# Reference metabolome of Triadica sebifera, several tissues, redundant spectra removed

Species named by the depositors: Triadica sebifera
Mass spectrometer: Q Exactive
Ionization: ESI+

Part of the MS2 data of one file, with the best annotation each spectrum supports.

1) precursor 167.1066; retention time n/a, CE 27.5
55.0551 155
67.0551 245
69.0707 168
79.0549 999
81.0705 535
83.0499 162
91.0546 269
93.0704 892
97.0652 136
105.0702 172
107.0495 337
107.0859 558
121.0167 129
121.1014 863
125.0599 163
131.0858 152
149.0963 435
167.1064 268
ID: C10H15O2+; most likely C10H14O2 as [M+H]+. No structure assigned. Confidence 0.94.
Peak formulas, by exact mass: 167.1064 C10H15O2+ (precursor) | 149.0963 C10H13O+ | 131.0858 C10H11+ | 125.0599 C7H9O2+ | 121.1014 C9H13+ | 107.0859 C8H11+ | 107.0495 C7H7O+ | 105.0702 C8H9+ | 97.0652 C6H9O+ | 93.0704 C7H9+ | 91.0546 C7H7+ | 83.0499 C5H7O+ | 81.0705 C6H9+ | 79.0549 C6H7+ | 69.0707 C5H9+ | 67.0551 C5H7+ | 55.0551 C4H7+
Ranked candidates for C10H14O2 [M+H]+: 0.07 Nepetalactone, CC1=COC(=O)C2C(C)CCC12 | 0.07 3-propan-2-ylidene-5-prop-1-en-2-yloxolan-2-one, C=C(C)C1CC(=C(C)C)C(=O)O1 | 0.04 Mintlactone, CC1=C2CCC(C)CC2OC1=O | 0.04 2,4-dimethyl-3-(2-methylprop-1-enyl)-2H-furan-5-one, CC(C)=CC1=C(C)C(=O)OC1C | 0.78 something else

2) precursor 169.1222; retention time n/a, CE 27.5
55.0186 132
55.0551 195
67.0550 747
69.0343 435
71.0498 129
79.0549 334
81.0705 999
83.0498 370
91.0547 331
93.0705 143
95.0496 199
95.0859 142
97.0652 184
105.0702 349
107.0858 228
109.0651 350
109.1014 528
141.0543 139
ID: The ion is C10H17O2+. Confidence 1.00.
Peak formulas, by exact mass: 109.1014 C8H13+ | 109.0651 C7H9O+ | 107.0858 C8H11+ | 105.0702 C8H9+ | 97.0652 C6H9O+ | 95.0859 C7H11+ | 95.0496 C6H7O+ | 93.0705 C7H9+ | 91.0547 C7H7+ | 83.0498 C5H7O+ | 81.0705 C6H9+ | 79.0549 C6H7+ | 71.0498 C4H7O+ | 69.0343 C4H5O+ | 67.0550 C5H7+ | 55.0551 C4H7+ | 55.0186 C3H3O+

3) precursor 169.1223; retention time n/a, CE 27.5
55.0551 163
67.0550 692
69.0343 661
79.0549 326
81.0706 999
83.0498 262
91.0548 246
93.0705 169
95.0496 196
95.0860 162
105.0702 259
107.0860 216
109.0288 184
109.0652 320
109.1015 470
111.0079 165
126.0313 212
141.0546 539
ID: The ion is C10H17O2+. Confidence 1.00.
Peak formulas, by exact mass: 109.1015 C8H13+ | 109.0652 C7H9O+ | 107.0860 C8H11+ | 105.0702 C8H9+ | 95.0860 C7H11+ | 95.0496 C6H7O+ | 93.0705 C7H9+ | 91.0548 C7H7+ | 83.0498 C5H7O+ | 81.0706 C6H9+ | 79.0549 C6H7+ | 69.0343 C4H5O+ | 67.0550 C5H7+ | 55.0551 C4H7+

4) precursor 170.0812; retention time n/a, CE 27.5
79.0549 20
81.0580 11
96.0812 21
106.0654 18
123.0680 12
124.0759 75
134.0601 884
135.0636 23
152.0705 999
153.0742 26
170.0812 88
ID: Putatively pyridoxine (C8H11NO3, [M+H]+): Cc1ncc(CO)c(CO)c1O.
Peak formulas, by exact mass: 170.0812 C8H12NO3+ (precursor) | 152.0705 C8H10NO2+ | 134.0601 C8H8NO+ | 124.0759 C7H10NO+ | 106.0654 C7H8N+ | 96.0812 C6H10N+ | 79.0549 C6H7+

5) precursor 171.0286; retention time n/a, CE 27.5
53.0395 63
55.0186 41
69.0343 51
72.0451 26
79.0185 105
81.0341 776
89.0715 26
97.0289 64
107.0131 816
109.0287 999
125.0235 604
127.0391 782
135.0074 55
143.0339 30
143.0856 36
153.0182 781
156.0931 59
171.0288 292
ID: C7H6O5, seen as [M+H]+. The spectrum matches Gallic acid, O=C(O)c1cc(O)c(O)c(O)c1 (MSI level 2).
Peak formulas, by exact mass: 171.0288 C7H7O5+ (precursor) | 153.0182 C7H5O4+ | 127.0391 C6H7O3+ | 125.0235 C6H5O3+ | 109.0287 C6H5O2+ | 97.0289 C5H5O2+ | 81.0341 C5H5O+ | 69.0343 C4H5O+ | 55.0186 C3H3O+ | 53.0395 C4H5+

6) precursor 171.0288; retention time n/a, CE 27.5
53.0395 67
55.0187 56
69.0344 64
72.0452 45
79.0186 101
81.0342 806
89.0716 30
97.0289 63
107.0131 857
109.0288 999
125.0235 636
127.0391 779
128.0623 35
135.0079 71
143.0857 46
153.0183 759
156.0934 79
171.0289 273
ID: Putatively Gallic acid (C7H6O5, [M+H]+): O=C(O)c1cc(O)c(O)c(O)c1.
Peak formulas, by exact mass: 171.0289 C7H7O5+ (precursor) | 153.0183 C7H5O4+ | 127.0391 C6H7O3+ | 125.0235 C6H5O3+ | 109.0288 C6H5O2+ | 97.0289 C5H5O2+ | 81.0342 C5H5O+ | 69.0344 C4H5O+ | 55.0187 C3H3O+ | 53.0395 C4H5+

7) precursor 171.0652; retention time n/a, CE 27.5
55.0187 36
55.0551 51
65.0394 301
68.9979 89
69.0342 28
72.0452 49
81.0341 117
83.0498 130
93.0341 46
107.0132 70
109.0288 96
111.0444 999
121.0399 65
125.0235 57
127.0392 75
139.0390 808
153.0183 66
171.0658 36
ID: C8H11O4+; most likely C8H10O4 as [M+H]+. No structure assigned. Confidence 0.98.
Peak formulas, by exact mass: 171.0658 C8H11O4+ (precursor) | 139.0390 C7H7O3+ | 127.0392 C6H7O3+ | 125.0235 C6H5O3+ | 111.0444 C6H7O2+ | 109.0288 C6H5O2+ | 93.0341 C6H5O+ | 83.0498 C5H7O+ | 81.0341 C5H5O+ | 68.9979 C3HO2+ | 65.0394 C5H5+ | 55.0551 C4H7+

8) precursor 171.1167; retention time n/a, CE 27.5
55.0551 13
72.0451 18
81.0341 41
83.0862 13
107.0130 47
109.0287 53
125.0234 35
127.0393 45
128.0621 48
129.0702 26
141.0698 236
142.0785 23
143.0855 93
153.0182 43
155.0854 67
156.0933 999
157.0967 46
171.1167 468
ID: The ion is C13H15+. Confidence 0.99.
Peak formulas, by exact mass: 171.1167 C13H15+ (precursor) | 156.0933 C12H12+• | 155.0854 C12H11+ | 143.0855 C11H11+ | 141.0698 C11H9+

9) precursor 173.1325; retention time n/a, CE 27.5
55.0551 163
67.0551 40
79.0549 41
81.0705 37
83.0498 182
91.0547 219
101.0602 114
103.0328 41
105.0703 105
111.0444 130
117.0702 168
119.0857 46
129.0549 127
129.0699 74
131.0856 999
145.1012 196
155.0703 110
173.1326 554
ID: The ion is C13H17+. Confidence 1.00.
Peak formulas, by exact mass: 173.1326 C13H17+ (precursor) | 145.1012 C11H13+ | 131.0856 C10H11+ | 129.0699 C10H9+ | 119.0857 C9H11+ | 117.0702 C9H9+ | 105.0703 C8H9+ | 91.0547 C7H7+ | 79.0549 C6H7+ | 67.0551 C5H7+ | 55.0551 C4H7+
Ranked candidates: 0.19 1,1,6-Trimethyl-1,2-dihydronaphthalene, Cc1ccc2c(c1)C=CCC2(C)C as [M+H]+ | 0.09 4,6,7-trimethyl-1,2,3,4-tetrahydronaphthalen-1-ol, Cc1cc2c(cc1C)C(O)CCC2C as [M+H-H2O]+ | 0.05 2,2,4,7-tetramethyl-1,3-dihydroinden-1-ol, Cc1ccc(C)c2c1CC(C)(C)C2O as [M+H-H2O]+ | 0.67 something else

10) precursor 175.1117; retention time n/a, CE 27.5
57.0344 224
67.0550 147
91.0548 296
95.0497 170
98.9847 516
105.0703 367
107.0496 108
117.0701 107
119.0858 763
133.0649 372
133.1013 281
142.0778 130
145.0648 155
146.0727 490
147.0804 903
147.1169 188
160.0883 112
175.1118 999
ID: The ion is C12H15O+. Confidence 0.99.
Peak formulas, by exact mass: 175.1118 C12H15O+ (precursor) | 160.0883 C11H12O+• | 147.1169 C11H15+ | 147.0804 C10H11O+ | 146.0727 C10H10O+• | 145.0648 C10H9O+ | 142.0778 C11H10+• | 133.1013 C10H13+ | 133.0649 C9H9O+ | 119.0858 C9H11+ | 117.0701 C9H9+ | 107.0496 C7H7O+ | 105.0703 C8H9+ | 95.0497 C6H7O+ | 91.0548 C7H7+ | 67.0550 C5H7+ | 57.0344 C3H5O+

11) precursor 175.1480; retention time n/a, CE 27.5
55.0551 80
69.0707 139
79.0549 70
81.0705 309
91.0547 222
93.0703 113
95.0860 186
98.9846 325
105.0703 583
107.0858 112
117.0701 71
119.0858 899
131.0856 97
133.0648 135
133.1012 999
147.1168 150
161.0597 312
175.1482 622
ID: The ion is C13H19+. Confidence 1.00.
Peak formulas, by exact mass: 175.1482 C13H19+ (precursor) | 147.1168 C11H15+ | 133.1012 C10H13+ | 131.0856 C10H11+ | 119.0858 C9H11+ | 117.0701 C9H9+ | 107.0858 C8H11+ | 105.0703 C8H9+ | 95.0860 C7H11+ | 93.0703 C7H9+ | 91.0547 C7H7+ | 81.0705 C6H9+ | 79.0549 C6H7+ | 69.0707 C5H9+ | 55.0551 C4H7+
Ranked candidates for C13H20O [M+H-H2O]+: 0.12 2,5,5-trimethyl-1,3,6,7-tetrahydronaphthalen-2-ol, CC1(O)CC=C2C(=CCCC2(C)C)C1 | 0.03 CC1=CC2=CC(O)CC(C)(C)C2CC1 (in silico) | 0.85 something else

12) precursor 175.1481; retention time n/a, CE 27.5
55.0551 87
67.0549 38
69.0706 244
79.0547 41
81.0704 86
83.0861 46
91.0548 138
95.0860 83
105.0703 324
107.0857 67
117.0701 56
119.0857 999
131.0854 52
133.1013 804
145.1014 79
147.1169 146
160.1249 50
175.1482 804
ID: The ion is C13H19+. Confidence 1.00.
Peak formulas, by exact mass: 175.1482 C13H19+ (precursor) | 147.1169 C11H15+ | 145.1014 C11H13+ | 133.1013 C10H13+ | 131.0854 C10H11+ | 119.0857 C9H11+ | 117.0701 C9H9+ | 107.0857 C8H11+ | 105.0703 C8H9+ | 95.0860 C7H11+ | 91.0548 C7H7+ | 83.0861 C6H11+ | 81.0704 C6H9+ | 79.0547 C6H7+ | 69.0706 C5H9+ | 55.0551 C4H7+
Ranked candidates for C13H20O [M+H-H2O]+: 0.12 2,5,5-trimethyl-1,3,6,7-tetrahydronaphthalen-2-ol, CC1(O)CC=C2C(=CCCC2(C)C)C1 | 0.03 CC1=CC2=CC(O)CC(C)(C)C2CC1 (in silico) | 0.85 something else

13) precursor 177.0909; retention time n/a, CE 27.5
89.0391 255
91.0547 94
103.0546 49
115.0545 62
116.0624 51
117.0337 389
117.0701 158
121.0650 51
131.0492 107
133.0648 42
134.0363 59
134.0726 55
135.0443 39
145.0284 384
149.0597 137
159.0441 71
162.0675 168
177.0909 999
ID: The ion is C11H13O2+. Confidence 1.00.
Peak formulas, by exact mass: 177.0909 C11H13O2+ (precursor) | 162.0675 C10H10O2+• | 149.0597 C9H9O2+ | 135.0443 C8H7O2+ | 134.0726 C9H10O+• | 134.0363 C8H6O2+• | 133.0648 C9H9O+ | 131.0492 C9H7O+ | 121.0650 C8H9O+ | 117.0701 C9H9+ | 117.0337 C8H5O+ | 116.0624 C9H8+• | 115.0545 C9H7+ | 103.0546 C8H7+ | 91.0547 C7H7+ | 89.0391 C7H5+
Ranked candidates for C11H14O3 [M+H-H2O]+: 0.11 Methoxyeugenol, C=CCc1cc(OC)c(O)c(OC)c1 | 0.89 something else

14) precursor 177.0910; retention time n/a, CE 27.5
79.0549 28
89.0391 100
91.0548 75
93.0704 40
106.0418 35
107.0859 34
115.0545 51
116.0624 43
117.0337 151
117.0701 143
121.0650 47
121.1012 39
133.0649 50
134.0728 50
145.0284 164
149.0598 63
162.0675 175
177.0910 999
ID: The ion is C11H13O2+. Confidence 1.00.
Peak formulas, by exact mass: 177.0910 C11H13O2+ (precursor) | 162.0675 C10H10O2+• | 149.0598 C9H9O2+ | 134.0728 C9H10O+• | 133.0649 C9H9O+ | 121.1012 C9H13+ | 121.0650 C8H9O+ | 117.0701 C9H9+ | 117.0337 C8H5O+ | 116.0624 C9H8+• | 115.0545 C9H7+ | 107.0859 C8H11+ | 106.0418 C7H6O+• | 93.0704 C7H9+ | 91.0548 C7H7+ | 89.0391 C7H5+ | 79.0549 C6H7+

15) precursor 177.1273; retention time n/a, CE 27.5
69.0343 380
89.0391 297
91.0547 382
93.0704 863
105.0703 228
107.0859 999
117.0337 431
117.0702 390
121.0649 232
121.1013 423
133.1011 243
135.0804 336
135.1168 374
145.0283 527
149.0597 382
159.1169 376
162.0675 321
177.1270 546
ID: The ion is C12H17O+. Confidence 1.00.
Peak formulas, by exact mass: 177.1270 C12H17O+ (precursor) | 159.1169 C12H15+ | 135.1168 C10H15+ | 135.0804 C9H11O+ | 133.1011 C10H13+ | 121.1013 C9H13+ | 121.0649 C8H9O+ | 117.0702 C9H9+ | 107.0859 C8H11+ | 105.0703 C8H9+ | 93.0704 C7H9+ | 91.0547 C7H7+ | 89.0391 C7H5+ | 69.0343 C4H5O+

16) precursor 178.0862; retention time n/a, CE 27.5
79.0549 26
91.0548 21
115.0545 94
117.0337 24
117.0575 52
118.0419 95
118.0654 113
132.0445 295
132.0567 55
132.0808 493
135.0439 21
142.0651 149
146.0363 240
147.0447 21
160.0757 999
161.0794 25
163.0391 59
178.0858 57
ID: C10H12NO2+; most likely C10H11NO2 as [M+H]+. No structure assigned. Confidence 0.82.
Peak formulas, by exact mass: 178.0858 C10H12NO2+ (precursor) | 160.0757 C10H10NO+ | 146.0363 C9H6O2+• | 142.0651 C10H8N+ | 132.0808 C9H10N+ | 132.0445 C8H6NO+ | 118.0654 C8H8N+ | 115.0545 C9H7+
Ranked candidates for C10H11NO2 [M+H]+: 0.08 N-methyl-2-oxo-3-phenylpropanamide, CNC(=O)C(=O)Cc1ccccc1 | 0.07 2-(1H-indol-3-yl)ethane-1,1-diol, OC(O)Cc1c[nH]c2ccccc12 | 0.85 something else

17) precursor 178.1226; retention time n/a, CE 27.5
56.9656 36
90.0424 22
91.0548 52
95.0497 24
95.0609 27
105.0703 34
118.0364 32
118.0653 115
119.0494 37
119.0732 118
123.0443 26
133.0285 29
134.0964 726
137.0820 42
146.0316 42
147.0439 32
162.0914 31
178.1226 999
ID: C11H16NO+; most likely C11H15NO as [M+H]+. No structure assigned. Confidence 0.74.
Peak formulas, by exact mass: 178.1226 C11H16NO+ (precursor) | 162.0914 C10H12NO+ | 134.0964 C9H12N+ | 119.0732 C8H9N+• | 119.0494 C8H7O+ | 118.0653 C8H8N+ | 105.0703 C8H9+ | 91.0548 C7H7+

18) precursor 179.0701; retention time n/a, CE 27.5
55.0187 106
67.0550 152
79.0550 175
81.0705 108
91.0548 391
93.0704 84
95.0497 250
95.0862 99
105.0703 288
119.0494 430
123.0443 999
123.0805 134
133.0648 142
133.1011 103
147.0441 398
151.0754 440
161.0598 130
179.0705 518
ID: C10H11O3+; most likely C10H10O3 as [M+H]+. No structure assigned. Confidence 0.85.
Peak formulas, by exact mass: 179.0705 C10H11O3+ (precursor) | 161.0598 C10H9O2+ | 151.0754 C9H11O2+ | 147.0441 C9H7O2+ | 133.0648 C9H9O+ | 123.0805 C8H11O+ | 123.0443 C7H7O2+ | 119.0494 C8H7O+ | 105.0703 C8H9+ | 95.0862 C7H11+ | 95.0497 C6H7O+ | 93.0704 C7H9+ | 91.0548 C7H7+ | 81.0705 C6H9+ | 79.0550 C6H7+ | 67.0550 C5H7+ | 55.0187 C3H3O+

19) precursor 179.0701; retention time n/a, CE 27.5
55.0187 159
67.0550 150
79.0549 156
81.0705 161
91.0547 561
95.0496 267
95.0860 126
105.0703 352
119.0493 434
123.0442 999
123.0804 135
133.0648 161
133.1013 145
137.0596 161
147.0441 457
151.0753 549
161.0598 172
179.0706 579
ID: C10H11O3+; most likely C10H10O3 as [M+H]+. No structure assigned. Confidence 0.85.
Peak formulas, by exact mass: 179.0706 C10H11O3+ (precursor) | 161.0598 C10H9O2+ | 151.0753 C9H11O2+ | 147.0441 C9H7O2+ | 137.0596 C8H9O2+ | 133.0648 C9H9O+ | 123.0804 C8H11O+ | 123.0442 C7H7O2+ | 119.0493 C8H7O+ | 105.0703 C8H9+ | 95.0860 C7H11+ | 95.0496 C6H7O+ | 91.0547 C7H7+ | 81.0705 C6H9+ | 79.0549 C6H7+ | 67.0550 C5H7+ | 55.0187 C3H3O+

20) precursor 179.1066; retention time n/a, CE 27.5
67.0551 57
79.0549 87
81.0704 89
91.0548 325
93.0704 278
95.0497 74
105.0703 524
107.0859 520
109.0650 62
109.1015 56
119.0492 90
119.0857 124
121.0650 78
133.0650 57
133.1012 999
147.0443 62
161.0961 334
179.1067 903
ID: C11H15O2+; most likely C11H14O2 as [M+H]+. No structure assigned. Confidence 0.77.
Peak formulas, by exact mass: 179.1067 C11H15O2+ (precursor) | 161.0961 C11H13O+ | 133.1012 C10H13+ | 133.0650 C9H9O+ | 121.0650 C8H9O+ | 119.0857 C9H11+ | 119.0492 C8H7O+ | 109.1015 C8H13+ | 109.0650 C7H9O+ | 107.0859 C8H11+ | 105.0703 C8H9+ | 95.0497 C6H7O+ | 93.0704 C7H9+ | 91.0548 C7H7+ | 81.0704 C6H9+ | 79.0549 C6H7+ | 67.0551 C5H7+
Ranked candidates: 0.19 Loliolide, CC1(C)CC(O)CC2(C)OC(=O)C=C12 as [M+H-H2O]+ | 0.04 4a,7-dimethyl-6,8a-dihydro-5H-chromen-2-one, CC1=CC2OC(=O)C=CC2(C)CC1 as [M+H]+ | 0.77 something else
